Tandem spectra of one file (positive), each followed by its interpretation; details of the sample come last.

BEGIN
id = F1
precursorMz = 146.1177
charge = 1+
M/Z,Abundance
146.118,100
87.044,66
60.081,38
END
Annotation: Ion formula C7H16NO2+; adduct and structure open. Estimated probability 1.00. It comes off at 90 s.
Fragment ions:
60.081 C3H10N+ (C4H6O2 lost)
87.044 C4H7O2+ (C3H9N lost)
146.118 C7H16NO2+ (precursor)
Possible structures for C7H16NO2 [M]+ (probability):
Deoxycarnitine, C[N+](C)(C)CCCC(=O)O 22%
Acetylcholine, CC(=O)OCC[N+](C)(C)C 22%
other 56%

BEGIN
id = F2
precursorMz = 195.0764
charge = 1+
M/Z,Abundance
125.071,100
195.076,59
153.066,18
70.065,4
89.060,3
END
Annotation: Ion formula C9H11N2O3+; adduct and structure open. Estimated probability 1.00. It comes off at 92 s.
Fragment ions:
70.065 C4H8N+ (C5H3NO3 lost)
125.071 C6H9N2O+ (C3H2O2 lost)
153.066 C7H9N2O2+ (C2H2O lost)
195.076 C9H11N2O3+ (precursor)

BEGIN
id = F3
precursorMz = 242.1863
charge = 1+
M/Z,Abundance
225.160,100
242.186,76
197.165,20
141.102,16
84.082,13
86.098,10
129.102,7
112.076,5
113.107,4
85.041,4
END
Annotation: C12H24N3O2+; most likely C12H23N3O2 as [M+H]+. No structure assigned. Estimated probability 0.74. It comes off at 92 s.
Fragment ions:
112.076 C6H10NO+ (C6H14N2O lost)
129.102 C6H13N2O+ (C6H11NO lost)
141.102 C7H13N2O+ (C5H11NO lost)
197.165 C11H21N2O+ (CH3NO lost)
225.160 C12H21N2O2+ (NH3 lost)
242.186 C12H24N3O2+ (precursor)
Possible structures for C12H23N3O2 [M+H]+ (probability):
3-(4-aminobutyl)-6-(2-methylpropyl)piperazine-2,5-dione, CC(C)CC1NC(=O)C(CCCCN)NC1=O 40%
3-(4-aminobutyl)-6-[(2S)-butan-2-yl]piperazine-2,5-dione, CCC(C)C1NC(=O)C(CCCCN)NC1=O (in silico) 10%
other 50%

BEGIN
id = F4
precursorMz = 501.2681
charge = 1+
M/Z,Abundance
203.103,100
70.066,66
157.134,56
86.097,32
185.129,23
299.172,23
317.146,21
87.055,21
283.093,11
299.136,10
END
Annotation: C21H37N6O8+; most likely C21H36N6O8 as [M+H]+. No structure assigned. Estimated probability 1.00. It comes off at 94 s.
Fragment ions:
70.066 C4H8N+
86.097 C5H12N+
87.055 C3H7N2O+
157.134 C8H17N2O+
185.129 C9H17N2O2+
203.103 C8H15N2O4+
283.093 C12H15N2O6+
299.136 C12H19N4O5+
299.172 C13H23N4O4+
317.146 C12H21N4O6+ (C9H16N2O2 lost)
Possible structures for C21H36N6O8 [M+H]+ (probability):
CC(C)CC(NC(=O)C(C)N)C(=O)NC(CC(N)=O)C(=O)N1CCCC1C(=O)NC(CO)C(=O)O (in silico) 16%
CC(C)CC(NC(=O)C(C)N)C(=O)NC(CC(N)=O)C(=O)NC(CO)C(=O)N1CCCC1C(=O)O 3%
other 81%

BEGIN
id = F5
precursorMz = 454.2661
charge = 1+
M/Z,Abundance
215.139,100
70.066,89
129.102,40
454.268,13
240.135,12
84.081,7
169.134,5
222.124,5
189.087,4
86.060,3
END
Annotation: Ion formula C21H36N5O6+; adduct and structure open. Estimated probability 0.99. It comes off at 98 s.
Fragment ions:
70.066 C4H8N+
84.081 C5H10N+
129.102 C6H13N2O+
169.134 C9H17N2O+
189.087 C7H13N2O4+
215.139 C10H19N2O3+
222.124 C11H16N3O2+
240.135 C11H18N3O3+
454.268 C21H36N5O6+ (precursor)

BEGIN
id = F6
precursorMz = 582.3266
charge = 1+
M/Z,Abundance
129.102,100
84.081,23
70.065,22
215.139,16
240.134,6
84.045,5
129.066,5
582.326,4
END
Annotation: Ion formula C26H44N7O8+; adduct and structure open. Estimated probability 0.93. It comes off at 101 s.
Fragment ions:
70.065 C4H8N+
84.045 C4H6NO+
84.081 C5H10N+
129.066 C5H9N2O2+
129.102 C6H13N2O+
215.139 C10H19N2O3+
240.134 C11H18N3O3+
582.326 C26H44N7O8+ (precursor)

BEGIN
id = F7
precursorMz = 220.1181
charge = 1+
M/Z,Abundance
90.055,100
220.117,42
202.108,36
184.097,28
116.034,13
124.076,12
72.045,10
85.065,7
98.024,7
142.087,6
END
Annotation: pantothenic acid, C9H17NO5, [M+H]+, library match (level 2). SMILES CC(C)(CO)C(O)C(=O)NCCC(=O)O. It comes off at 102 s.
Fragment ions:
72.045 C3H6NO+ (C6H12O4 lost)
85.065 C5H9O+ (C4H9NO4 lost)
90.055 C3H8NO2+ (C6H10O3 lost)
98.024 C4H4NO2+ (C5H14O3 lost)
116.034 C4H6NO3+ (*C(=O)NCCC(=O)O)
124.076 C7H10NO+ (C2H8O4 lost)
142.087 C7H12NO2+ (C2H6O3 lost)
184.097 C9H14NO3+ (2 H2O lost)
202.108 C9H16NO4+ (H2O lost)
220.117 C9H18NO5+ (precursor)

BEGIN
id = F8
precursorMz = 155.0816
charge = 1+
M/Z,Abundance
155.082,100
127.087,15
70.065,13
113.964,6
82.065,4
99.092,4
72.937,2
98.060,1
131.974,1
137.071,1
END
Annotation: Ion formula C7H11N2O2+; adduct and structure open. Likely class: Carboxylic acids and derivatives. May be an in-source fragment. Estimated probability 1.00. It comes off at 106 s.
Fragment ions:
70.065 C4H8N+ (C3H3NO2 lost)
82.065 C5H8N+ (C2H3NO2 lost)
98.060 C5H8NO+ (C2H3NO lost)
99.092 C5H11N2+ (C2O2 lost)
127.087 C6H11N2O+ (CO lost)
137.071 C7H9N2O+ (H2O lost)
155.082 C7H11N2O2+ (precursor)

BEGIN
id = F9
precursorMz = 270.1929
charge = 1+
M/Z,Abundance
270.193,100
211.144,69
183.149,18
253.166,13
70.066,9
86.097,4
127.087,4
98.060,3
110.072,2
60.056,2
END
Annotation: C12H24N5O2+; most likely C12H23N5O2 as [M+H]+. No structure assigned. Likely class: Carboxylic acids and derivatives. Estimated probability 0.97. It comes off at 106 s.
Fragment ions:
70.066 C4H8N+
86.097 C5H12N+ (C7H12N4O2 lost)
98.060 C5H8NO+ (C7H16N4O lost)
127.087 C6H11N2O+ (C6H13N3O lost)
183.149 C10H19N2O+ (C2H5N3O lost)
211.144 C11H19N2O2+ (CH5N3 lost)
253.166 C12H21N4O2+ (NH3 lost)
270.193 C12H24N5O2+ (precursor)
Possible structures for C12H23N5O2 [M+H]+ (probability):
cyclo(L-Leu-Arg), CC(C)CC1NC(=O)C(CCCNC(=N)N)NC1=O 44%
CCC(C)C1NC(=O)C(CCCNC(=N)N)NC1=O (in silico) 7%
other 49%

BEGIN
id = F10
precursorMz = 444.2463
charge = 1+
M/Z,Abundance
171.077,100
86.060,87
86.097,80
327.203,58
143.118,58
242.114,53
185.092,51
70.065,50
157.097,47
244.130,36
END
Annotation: C19H34N5O7+; most likely C19H33N5O7 as [M+H]+. No structure assigned. Estimated probability 0.92. It comes off at 108 s.
Fragment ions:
70.065 C4H8N+
86.060 C4H8NO+
86.097 C5H12N+
143.118 C7H15N2O+
157.097 C7H13N2O2+
171.077 C7H11N2O3+
185.092 C8H13N2O3+
242.114 C10H16N3O4+
244.130 C10H18N3O4+
327.203 C15H27N4O4+ (C4H7NO3 lost)

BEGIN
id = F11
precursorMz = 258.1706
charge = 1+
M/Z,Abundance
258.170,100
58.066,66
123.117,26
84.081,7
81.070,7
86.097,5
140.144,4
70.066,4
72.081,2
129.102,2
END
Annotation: C13H24NO4+; most likely C13H23NO4 as [M+H]+. No structure assigned. Estimated probability 0.97. It comes off at 110 s.
Fragment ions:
58.066 C3H8N+
70.066 C4H8N+ (C9H16O4 lost)
81.070 C6H9+ (C7H15NO4 lost)
84.081 C5H10N+ (C8H14O4 lost)
86.097 C5H12N+ (C8H12O4 lost)
123.117 C9H15+ (C4H9NO4 lost)
140.144 C9H18N+ (C4H6O4 lost)
258.170 C13H24NO4+ (precursor)
Possible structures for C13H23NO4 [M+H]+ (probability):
4-oxo-4-(2,2,6,6-tetramethylpiperidin-4-yl)oxybutanoic acid, CC1(C)CC(OC(=O)CCC(=O)O)CC(C)(C)N1 39%
COC(=O)CC(=O)OC1CC(C)(C)NC(C)(C)C1 7%
other 54%

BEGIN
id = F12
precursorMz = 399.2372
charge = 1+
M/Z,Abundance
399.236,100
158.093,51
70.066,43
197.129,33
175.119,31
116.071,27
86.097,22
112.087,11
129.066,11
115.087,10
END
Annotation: Pyroglutamylisoleucylarginine, C17H30N6O5, [M+H]+, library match (level 2). SMILES N1C(=O)CCC1C(=O)NC(C(=O)NC(CCCN=C(N)N)C(=O)O)C(C)CC A positional isomer or stereoisomer could give the same spectrum. It comes off at 111 s.
Fragment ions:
70.066 C4H8N+
86.097 C5H12N+
112.087 C5H10N3+
115.087 C5H11N2O+
116.071 C5H10NO2+
129.066 C5H9N2O2+
158.093 C6H12N3O2+
175.119 C6H15N4O2+
197.129 C10H17N2O2+
399.236 C17H31N6O5+ (precursor)

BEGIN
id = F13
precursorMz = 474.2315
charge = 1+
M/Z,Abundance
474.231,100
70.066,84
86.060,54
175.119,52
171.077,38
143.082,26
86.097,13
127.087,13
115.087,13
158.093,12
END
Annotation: C18H32N7O8+; most likely C18H31N7O8 as [M+H]+. No structure assigned. Estimated probability 0.93. It comes off at 112 s.
Fragment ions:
70.066 C4H8N+
86.060 C4H8NO+
86.097 C5H12N+
115.087 C5H11N2O+
127.087 C6H11N2O+
143.082 C6H11N2O2+
158.093 C6H12N3O2+
171.077 C7H11N2O3+
175.119 C6H15N4O2+
474.231 C18H32N7O8+ (precursor)

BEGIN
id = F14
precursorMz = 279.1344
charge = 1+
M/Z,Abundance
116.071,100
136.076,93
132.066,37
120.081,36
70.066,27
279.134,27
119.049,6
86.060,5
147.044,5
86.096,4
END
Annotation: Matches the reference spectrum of tyrosyl-proline. Formula C14H18N2O4, ion [M+H]+, structure NC(Cc1ccc(O)cc1)C(=O)N1CCCC1C(=O)O. It comes off at 113 s.
Fragment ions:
70.066 C4H8N+ pyrrolinium (proline/pyrrolidine immonium)
86.096 C5H12N+ (C9H7NO4 lost)
116.071 C5H10NO2+ (*N1CCCC1C(=O)O)
119.049 C8H7O+ (C6H12N2O3 lost)
120.081 C8H10N+ phenylalanine immonium
132.066 C5H10NO3+ (C9H9NO lost)
136.076 C8H10NO+ tyrosine immonium
147.044 C9H7O2+ (C5H12N2O2 lost)
279.134 C14H19N2O4+ (precursor)

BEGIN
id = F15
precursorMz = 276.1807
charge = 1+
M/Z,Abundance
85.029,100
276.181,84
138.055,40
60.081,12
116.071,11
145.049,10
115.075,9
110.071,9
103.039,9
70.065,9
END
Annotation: Level 3: CAR 6:0;O | C13H25NO5 | [M+H]+. Only the carbons, unsaturation and extra oxygens of the chain are known. It comes off at 117 s.
Fragment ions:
60.081 C3H10N+
70.065 C4H8N+
85.029 C4H5O2+ (C9H21NO3 lost)
103.039 C4H7O3+ (C9H19NO2 lost)
115.075 C6H11O2+ (C7H15NO3 lost)
116.071 C5H10NO2+ (C8H16O3 lost)
138.055 C7H8NO2+ (C6H18O3 lost)
145.049 C6H9O4+ (C7H17NO lost)
276.181 C13H26NO5+ (precursor)

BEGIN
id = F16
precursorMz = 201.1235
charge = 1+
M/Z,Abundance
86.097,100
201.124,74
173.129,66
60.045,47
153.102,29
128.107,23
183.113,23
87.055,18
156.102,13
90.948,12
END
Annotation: C9H17N2O3+; most likely C9H16N2O3 as [M+H]+. No structure assigned. Estimated probability 0.89. It comes off at 119 s.
Fragment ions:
60.045 C2H6NO+ (C7H11NO2 lost)
86.097 C5H12N+ (C4H5NO3 lost)
87.055 C3H7N2O+ (C6H10O2 lost)
128.107 C7H14NO+ (C2H3NO2 lost)
153.102 C8H13N2O+ (CH4O2 lost)
156.102 C8H14NO2+ (CH3NO lost)
173.129 C8H17N2O2+ (CO lost)
183.113 C9H15N2O2+ (H2O lost)
201.124 C9H17N2O3+ (precursor)
Possible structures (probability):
CC(C)CC1N=C(O)C(CO)N=C1O as [M+H]+ 30%
Cyclo-(Ile-Ser), CCC(C)C1NC(=O)C(CO)NC1=O as [M+H]+ 14%
Serylleucine, CC(C)CC(NC(=O)C(N)CO)C(=O)O as [M+H-H2O]+ 5%
other 51%

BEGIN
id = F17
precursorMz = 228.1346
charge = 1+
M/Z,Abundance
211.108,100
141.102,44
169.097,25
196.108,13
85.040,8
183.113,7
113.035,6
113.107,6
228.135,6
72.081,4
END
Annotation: C10H18N3O3+; most likely C10H17N3O3 as [M+H]+. No structure assigned. Estimated probability 0.89. It comes off at 120 s.
Fragment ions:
72.081 C4H10N+ (C6H8N2O3 lost)
85.040 C3H5N2O+ (C7H13NO2 lost)
113.035 C4H5N2O2+ (C6H13NO lost)
113.107 C6H13N2+ (C4H5NO3 lost)
141.102 C7H13N2O+ (C3H5NO2 lost)
169.097 C8H13N2O2+ (C2H5NO lost)
183.113 C9H15N2O2+ (CH3NO lost)
196.108 C9H14N3O2+ (CH4O lost)
211.108 C10H15N2O3+ (NH3 lost)
228.135 C10H18N3O3+ (precursor)
Possible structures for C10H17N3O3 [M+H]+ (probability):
Cordycedipeptide A, CCC(C)C1NC(=O)C(CC(N)=O)NC1=O 39%
CC(C)CC1NC(=O)C(CC(N)=O)NC1=O 20%
other 41%

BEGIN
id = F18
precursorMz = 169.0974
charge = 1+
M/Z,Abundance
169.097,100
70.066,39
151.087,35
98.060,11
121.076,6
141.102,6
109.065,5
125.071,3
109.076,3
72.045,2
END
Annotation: Ion formula C8H13N2O2+; adduct and structure open. May be an in-source fragment. Estimated probability 1.00. It comes off at 123 s.
Fragment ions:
70.066 C4H8N+ (C4H5NO2 lost)
72.045 C3H6NO+ (C5H7NO lost)
98.060 C5H8NO+ (C3H5NO lost)
109.065 C7H9O+ (CH4N2O lost)
109.076 C6H9N2+ (C2H4O2 lost)
121.076 C7H9N2+ (CH4O2 lost)
125.071 C6H9N2O+ (C2H4O lost)
141.102 C7H13N2O+ (CO lost)
151.087 C8H11N2O+ (H2O lost)
169.097 C8H13N2O2+ (precursor)

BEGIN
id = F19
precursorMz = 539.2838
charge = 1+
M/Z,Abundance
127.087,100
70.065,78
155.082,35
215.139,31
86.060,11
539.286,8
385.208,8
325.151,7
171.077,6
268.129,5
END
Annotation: C24H39N6O8+; most likely C24H38N6O8 as [M+H]+. No structure assigned. Estimated probability 0.99. It comes off at 130 s.
Fragment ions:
70.065 C4H8N+
86.060 C4H8NO+
127.087 C6H11N2O+
155.082 C7H11N2O2+
171.077 C7H11N2O3+
215.139 C10H19N2O3+
268.129 C12H18N3O4+
325.151 C14H21N4O5+
385.208 C17H29N4O6+ (C7H10N2O2 lost)
539.286 C24H39N6O8+ (precursor)
Possible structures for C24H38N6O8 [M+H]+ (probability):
CC(C)C(NC(=O)C1CCCN1C(=O)CNC(=O)C1CC(O)CN1C(=O)C1CCCN1C(=O)CN)C(=O)O (in silico) 15%
other 85%

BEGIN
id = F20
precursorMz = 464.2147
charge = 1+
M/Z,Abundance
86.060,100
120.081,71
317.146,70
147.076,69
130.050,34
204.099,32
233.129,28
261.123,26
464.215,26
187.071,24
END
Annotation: C21H30N5O7+; most likely C21H29N5O7 as [M+H]+. No structure assigned. Estimated probability 1.00. It comes off at 130 s.
Fragment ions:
86.060 C4H8NO+
120.081 C8H10N+
130.050 C5H8NO3+
147.076 C5H11N2O3+
187.071 C7H11N2O4+
204.099 C7H14N3O4+
233.129 C13H17N2O2+
261.123 C14H17N2O3+
317.146 C12H21N4O6+ (C9H9NO lost)
464.215 C21H30N5O7+ (precursor)
Possible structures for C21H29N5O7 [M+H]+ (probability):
NC(=O)CCC(NC(=O)CNC(=O)C1CC(O)CN1C(=O)C(N)Cc1ccccc1)C(=O)O (in silico) 17%
other 83%

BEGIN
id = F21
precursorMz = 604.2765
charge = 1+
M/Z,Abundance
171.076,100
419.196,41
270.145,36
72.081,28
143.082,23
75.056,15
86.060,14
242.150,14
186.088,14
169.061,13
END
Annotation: C24H42N7O9S+; most likely C24H41N7O9S as [M+H]+. No structure assigned. Estimated probability 0.98. It comes off at 145 s.
Fragment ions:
72.081 C4H10N+
75.056 C2H7N2O+
86.060 C4H8NO+
143.082 C6H11N2O2+
169.061 C7H9N2O3+
171.076 C7H11N2O3+
186.088 C7H12N3O3+
242.150 C11H20N3O3+
270.145 C12H20N3O4+
419.196 C17H31N4O6S+ (C7H11N3O3 lost)
Possible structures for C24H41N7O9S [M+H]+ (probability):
CSCCC(NC(=O)C(NC(=O)CNC(=O)C1CC(O)CN1C(=O)C(CCC(N)=O)NC(=O)CN)C(C)C)C(=O)O (in silico) 21%
other 79%

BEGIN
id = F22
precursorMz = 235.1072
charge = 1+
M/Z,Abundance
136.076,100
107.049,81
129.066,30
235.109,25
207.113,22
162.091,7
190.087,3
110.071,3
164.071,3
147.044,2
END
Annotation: Ion formula C12H15N2O3+; adduct and structure open. Estimated probability 1.00. It comes off at 145 s.
Fragment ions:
107.049 C7H7O+ (C5H8N2O2 lost)
129.066 C5H9N2O2+ (C7H6O lost)
136.076 C8H10NO+ (C4H5NO2 lost)
162.091 C10H12NO+ (C2H3NO2 lost)
207.113 C11H15N2O2+ (CO lost)
235.109 C12H15N2O3+ (precursor)

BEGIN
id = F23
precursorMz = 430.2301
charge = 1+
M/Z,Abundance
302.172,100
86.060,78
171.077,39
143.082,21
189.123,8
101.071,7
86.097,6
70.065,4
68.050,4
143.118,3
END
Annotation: C18H32N5O7+; most likely C18H31N5O7 as [M+H]+. No structure assigned. Estimated probability 0.99. It comes off at 153 s.
Fragment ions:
86.060 C4H8NO+
86.097 C5H12N+
101.071 C4H9N2O+
143.082 C6H11N2O2+
171.077 C7H11N2O3+
189.123 C8H17N2O3+
302.172 C13H24N3O5+ (C5H8N2O2 lost)

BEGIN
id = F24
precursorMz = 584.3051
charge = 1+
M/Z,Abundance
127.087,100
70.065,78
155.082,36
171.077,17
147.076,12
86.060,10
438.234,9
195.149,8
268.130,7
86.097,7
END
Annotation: C25H42N7O9+; most likely C25H41N7O9 as [M+H]+. No structure assigned. Estimated probability 0.99. It comes off at 155 s.
Fragment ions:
70.065 C4H8N+
86.060 C4H8NO+
86.097 C5H12N+
127.087 C6H11N2O+
147.076 C5H11N2O3+
155.082 C7H11N2O2+
171.077 C7H11N2O3+
195.149 C11H19N2O+
438.234 C20H32N5O6+ (C5H10N2O3 lost)
Possible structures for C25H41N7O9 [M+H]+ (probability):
CC(C)CC(NC(=O)CNC(=O)C1CC(O)CN1C(=O)C1CCCN1C(=O)CN)C(=O)NC(CCC(N)=O)C(=O)O (in silico) 8%
CCC(C)C(NC(=O)CNC(=O)C1CC(O)CN1C(=O)C1CCCN1C(=O)CN)C(=O)NC(CCC(N)=O)C(=O)O (in silico) 4%
other 88%

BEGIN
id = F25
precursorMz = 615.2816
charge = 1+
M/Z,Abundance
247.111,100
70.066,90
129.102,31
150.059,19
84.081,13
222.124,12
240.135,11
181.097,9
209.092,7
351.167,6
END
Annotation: C26H43N6O9S+; most likely C26H42N6O9S as [M+H]+. No structure assigned. Likely class: Polypeptides. Estimated probability 0.97. It comes off at 159 s.
Fragment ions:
70.066 C4H8N+
84.081 C5H10N+
129.102 C6H13N2O+
150.059 C5H12NO2S+
181.097 C9H13N2O2+
209.092 C10H13N2O3+
222.124 C11H16N3O2+
240.135 C11H18N3O3+
Possible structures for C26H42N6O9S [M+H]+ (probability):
CSCCC(NC(=O)C1CCCN1C(=O)C(CCC(=O)O)NC(=O)C(CCCCN)NC(=O)C1CCC(=O)N1)C(=O)O (in silico) 21%
other 79%

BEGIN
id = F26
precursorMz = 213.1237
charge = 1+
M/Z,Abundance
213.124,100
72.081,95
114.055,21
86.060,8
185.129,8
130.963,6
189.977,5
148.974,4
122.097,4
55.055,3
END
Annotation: C10H17N2O3+; most likely C10H16N2O3 as [M+H]+. No structure assigned. Estimated probability 0.95. It comes off at 160 s.
Fragment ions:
72.081 C4H10N+ (C6H7NO3 lost)
86.060 C4H8NO+ (C6H9NO2 lost)
114.055 C5H8NO2+ (C5H9NO lost)
122.097 C8H12N+ (C2H5NO3 lost)
185.129 C9H17N2O2+ (CO lost)
213.124 C10H17N2O3+ (precursor)
Possible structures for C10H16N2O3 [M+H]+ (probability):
CC(C)C1NC(=O)C2CC(O)CN2C1=O 24%
CC(C)C1NC(=O)C2C(O)CCN2C1=O 9%
CC(C)C1N=C(O)C2CCC(O)N2C1=O (in silico) 5%
other 62%

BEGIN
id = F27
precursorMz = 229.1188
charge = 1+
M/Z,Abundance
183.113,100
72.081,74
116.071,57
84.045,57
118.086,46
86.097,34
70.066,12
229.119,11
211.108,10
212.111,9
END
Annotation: Ion formula C10H17N2O4+; adduct and structure open. Estimated probability 1.00. It comes off at 161 s.
Fragment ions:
70.066 C4H8N+ (C6H9NO4 lost)
72.081 C4H10N+ (C6H7NO4 lost)
84.045 C4H6NO+ (C6H11NO3 lost)
86.097 C5H12N+ (C5H5NO4 lost)
116.071 C5H10NO2+ (C5H7NO2 lost)
118.086 C5H12NO2+ (C5H5NO2 lost)
183.113 C9H15N2O2+ (CH2O2 lost)
211.108 C10H15N2O3+ (H2O lost)
229.119 C10H17N2O4+ (precursor)
Possible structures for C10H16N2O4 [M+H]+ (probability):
Pyroglutamylvaline, CC(C)C(NC(=O)C1CCC(=O)N1)C(=O)O 29%
3-(3,6-dioxo-5-propan-2-ylpiperazin-2-yl)propanoic acid, CC(C)C1NC(=O)C(CCC(=O)O)NC1=O 7%
other 64%

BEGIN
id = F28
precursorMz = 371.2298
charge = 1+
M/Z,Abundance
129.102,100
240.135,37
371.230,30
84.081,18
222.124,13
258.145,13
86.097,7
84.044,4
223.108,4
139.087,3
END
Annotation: Ion formula C17H31N4O5+; adduct and structure open. Estimated probability 1.00. It comes off at 168 s.
Fragment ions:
84.044 C4H6NO+
84.081 C5H10N+
86.097 C5H12N+
129.102 C6H13N2O+
222.124 C11H16N3O2+ (C6H15NO3 lost)
240.135 C11H18N3O3+ (C6H13NO2 lost)
258.145 C11H20N3O4+ (C6H11NO lost)
371.230 C17H31N4O5+ (precursor)
Possible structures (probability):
Glu-Lys-Leu, CC(C)CC(NC(=O)C(CCCCN)NC(=O)C(N)CCC(=O)O)C(=O)O as [M+H-H2O]+ 6%
CC(C)CC(NC(=O)C(CCCCN)NC(=O)C1CCC(=O)N1)C(=O)O as [M+H]+ (in silico) 4%
Glu-Lys-Ile, CCC(C)C(NC(=O)C(CCCCN)NC(=O)C(N)CCC(=O)O)C(=O)O as [M+H-H2O]+ 4%
other 86%

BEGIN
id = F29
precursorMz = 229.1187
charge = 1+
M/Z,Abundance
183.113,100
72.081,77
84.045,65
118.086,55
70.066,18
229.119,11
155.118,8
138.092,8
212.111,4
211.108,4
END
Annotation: Ion formula C10H17N2O4+; adduct and structure open. Estimated probability 1.00. It comes off at 186 s.
Fragment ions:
70.066 C4H8N+ (C6H9NO4 lost)
72.081 C4H10N+ (C6H7NO4 lost)
84.045 C4H6NO+ (C6H11NO3 lost)
118.086 C5H12NO2+ (C5H5NO2 lost)
138.092 C8H12NO+ (C2H5NO3 lost)
155.118 C8H15N2O+ (C2H2O3 lost)
183.113 C9H15N2O2+ (CH2O2 lost)
229.119 C10H17N2O4+ (precursor)
Possible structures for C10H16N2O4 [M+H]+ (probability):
Pyroglutamylvaline, CC(C)C(NC(=O)C1CCC(=O)N1)C(=O)O 29%
3-(3,6-dioxo-5-propan-2-ylpiperazin-2-yl)propanoic acid, CC(C)C1NC(=O)C(CCC(=O)O)NC1=O 7%
other 64%

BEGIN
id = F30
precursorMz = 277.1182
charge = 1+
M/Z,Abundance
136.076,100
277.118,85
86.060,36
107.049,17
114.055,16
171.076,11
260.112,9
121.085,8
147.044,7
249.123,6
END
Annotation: Ion formula C14H17N2O4+; adduct and structure open. Likely class: Carboxylic acids and derivatives. Estimated probability 0.99. It comes off at 189 s.
Fragment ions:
86.060 C4H8NO+ (C10H9NO3 lost)
107.049 C7H7O+ (C7H10N2O3 lost)
114.055 C5H8NO2+ (C9H9NO2 lost)
136.076 C8H10NO+ (C6H7NO3 lost)
147.044 C9H7O2+ (C5H10N2O2 lost)
171.076 C7H11N2O3+ (C7H6O lost)
249.123 C13H17N2O3+ (CO lost)
277.118 C14H17N2O4+ (precursor)

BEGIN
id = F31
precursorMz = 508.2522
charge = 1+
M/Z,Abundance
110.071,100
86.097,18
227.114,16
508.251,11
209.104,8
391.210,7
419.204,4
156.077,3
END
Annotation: C22H34N7O7+; most likely C22H33N7O7 as [M+H]+. No structure assigned. Likely class: Polypeptides. Estimated probability 0.96. It comes off at 204 s.
Fragment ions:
86.097 C5H12N+
110.071 C5H8N3+
209.104 C9H13N4O2+
227.114 C9H15N4O3+
391.210 C18H27N6O4+ (C4H7NO3 lost)
419.204 C19H27N6O5+ (C3H7NO2 lost)
508.251 C22H34N7O7+ (precursor)
Possible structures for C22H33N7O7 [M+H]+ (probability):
CCC(C)C(NC(=O)CNC(=O)C1CCC(=O)N1)C(=O)NC(Cc1cnc[nH]1)C(=O)NC(C)C(=O)O (in silico) 21%
other 79%

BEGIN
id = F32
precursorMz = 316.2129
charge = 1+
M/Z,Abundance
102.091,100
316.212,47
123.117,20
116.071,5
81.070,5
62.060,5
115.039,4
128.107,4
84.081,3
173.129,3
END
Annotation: C16H30NO5+; most likely C16H29NO5 as [M+H]+. No structure assigned. Likely class: Fatty Acyls. Estimated probability 0.90. It comes off at 204 s.
Fragment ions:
62.060 C2H8NO+
81.070 C6H9+
102.091 C5H12NO+
116.071 C5H10NO2+
123.117 C9H15+ (C7H15NO5 lost)
316.212 C16H30NO5+ (precursor)
Possible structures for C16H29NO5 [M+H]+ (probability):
COC(=O)CCC(=O)OCCN1C(C)(C)CC(O)CC1(C)C 11%
CC1(C)CC(OC(=O)CCCC(=O)O)CC(C)(C)N1CCO (in silico) 3%
COC(=O)CCC(=O)OC1CC(C)(C)N(CCO)C(C)(C)C1 (in silico) 3%
other 83%

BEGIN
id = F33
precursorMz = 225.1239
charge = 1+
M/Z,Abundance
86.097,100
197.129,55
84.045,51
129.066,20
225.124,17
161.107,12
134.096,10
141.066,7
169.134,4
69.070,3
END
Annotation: C11H17N2O3+; most likely C11H16N2O3 as [M+H]+. No structure assigned. Likely class: Carboxylic acids and derivatives. Estimated probability 0.80. It comes off at 205 s.
Fragment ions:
84.045 C4H6NO+ (C7H11NO2 lost)
86.097 C5H12N+ (C6H5NO3 lost)
129.066 C5H9N2O2+ (C6H8O lost)
134.096 C9H12N+ (C2H5NO3 lost)
141.066 C6H9N2O2+ (C5H8O lost)
161.107 C10H13N2+ (CH2O2 + H2O lost)
197.129 C10H17N2O2+ (CO lost)
225.124 C11H17N2O3+ (precursor)

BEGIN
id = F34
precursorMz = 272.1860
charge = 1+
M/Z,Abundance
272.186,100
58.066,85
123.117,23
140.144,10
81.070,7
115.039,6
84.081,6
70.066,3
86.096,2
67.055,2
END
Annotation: C14H26NO4+; most likely C14H25NO4 as [M+H]+. No structure assigned. Estimated probability 0.97. It comes off at 216 s.
Fragment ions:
58.066 C3H8N+
81.070 C6H9+ (C8H17NO4 lost)
84.081 C5H10N+ (C9H16O4 lost)
115.039 C5H7O3+ (C9H19NO lost)
123.117 C9H15+ (C5H11NO4 lost)
140.144 C9H18N+ (C5H8O4 lost)
272.186 C14H26NO4+ (precursor)
Possible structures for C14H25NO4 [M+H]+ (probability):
COC(=O)CCC(=O)OC1CC(C)(C)NC(C)(C)C1 25%
CC1(C)CC(OC(=O)CCCC(=O)O)CC(C)(C)N1 23%
CC(CC(=O)OC1CC(C)(C)NC(C)(C)C1)C(=O)O 4%
other 48%

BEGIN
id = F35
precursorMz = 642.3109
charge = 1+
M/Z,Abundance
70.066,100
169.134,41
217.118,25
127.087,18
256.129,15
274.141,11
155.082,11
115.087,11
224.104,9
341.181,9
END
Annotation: C27H44N7O11+; most likely C27H43N7O11 as [M+H]+. No structure assigned. Estimated probability 0.98. It comes off at 219 s.
Fragment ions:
70.066 C4H8N+
115.087 C5H11N2O+
127.087 C6H11N2O+
155.082 C7H11N2O2+
169.134 C9H17N2O+
217.118 C9H17N2O4+
224.104 C10H14N3O3+
256.129 C11H18N3O4+
Possible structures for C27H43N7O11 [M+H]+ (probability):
CC(C)C(NC(=O)C1CCCN1C(=O)CNC(=O)C(N)CC(=O)O)C(=O)NCC(=O)N1CCCC1C(=O)NC(C(=O)O)C(C)O (in silico) 17%
other 83%

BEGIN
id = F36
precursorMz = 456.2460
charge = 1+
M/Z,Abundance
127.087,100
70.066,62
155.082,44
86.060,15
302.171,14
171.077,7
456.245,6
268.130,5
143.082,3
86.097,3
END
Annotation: C20H34N5O7+; most likely C20H33N5O7 as [M+H]+. No structure assigned. Estimated probability 0.96. It comes off at 223 s.
Fragment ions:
70.066 C4H8N+
86.060 C4H8NO+
127.087 C6H11N2O+
155.082 C7H11N2O2+
171.077 C7H11N2O3+
268.130 C12H18N3O4+ (C8H16N2O3 lost)
302.171 C13H24N3O5+ (C7H10N2O2 lost)
456.245 C20H34N5O7+ (precursor)
Possible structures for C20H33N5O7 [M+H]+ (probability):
CC(C)CC(NC(=O)CNC(=O)C1CC(O)CN1C(=O)C1CCCN1C(=O)CN)C(=O)O (in silico) 9%
CCC(C)C(NC(=O)CNC(=O)C1CC(O)CN1C(=O)C1CCCN1C(=O)CN)C(=O)O (in silico) 4%
other 87%

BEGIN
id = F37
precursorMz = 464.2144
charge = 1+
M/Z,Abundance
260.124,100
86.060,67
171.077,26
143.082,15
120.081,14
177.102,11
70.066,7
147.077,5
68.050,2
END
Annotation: C21H30N5O7+; most likely C21H29N5O7 as [M+H]+. No structure assigned. Likely class: Carboxylic acids and derivatives. Estimated probability 0.99. It comes off at 224 s.
Fragment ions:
70.066 C4H8N+
86.060 C4H8NO+
120.081 C8H10N+
143.082 C6H11N2O2+
147.077 C5H11N2O3+
171.077 C7H11N2O3+
177.102 C10H13N2O+
260.124 C10H18N3O5+
Possible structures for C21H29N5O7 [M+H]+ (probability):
CC(NC(=O)CNC(=O)C1CC(O)CN1C(=O)C(Cc1ccccc1)NC(=O)CN)C(=O)O (in silico) 22%
other 78%

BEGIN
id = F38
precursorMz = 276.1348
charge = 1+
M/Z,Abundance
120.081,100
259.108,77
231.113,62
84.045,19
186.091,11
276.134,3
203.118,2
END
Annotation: Ion formula C14H18N3O3+; adduct and structure open. Estimated probability 1.00. It comes off at 226 s.
Fragment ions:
84.045 C4H6NO+ (C10H12N2O2 lost)
120.081 C8H10N+ (C6H8N2O3 lost)
186.091 C12H12NO+ (C2H6N2O2 lost)
231.113 C13H15N2O2+ (CH3NO lost)
259.108 C14H15N2O3+ (NH3 lost)
276.134 C14H18N3O3+ (precursor)
Possible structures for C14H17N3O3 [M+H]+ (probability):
Cyclo(S-Phe-S-Gln), NC(=O)CCC1NC(=O)C(Cc2ccccc2)NC1=O 30%
other 70%

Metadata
Organism: Bacteroides thetaiotaomicron
Instrument: Q Exactive
Sample metadata: extract: C18 SPE, methanol-water (1:1); medium: PSB; strain: VPI-5482; time: 72 h; treatment: Beef extract; method: C18 reverse phase, positive mode, Q Exactive
Project: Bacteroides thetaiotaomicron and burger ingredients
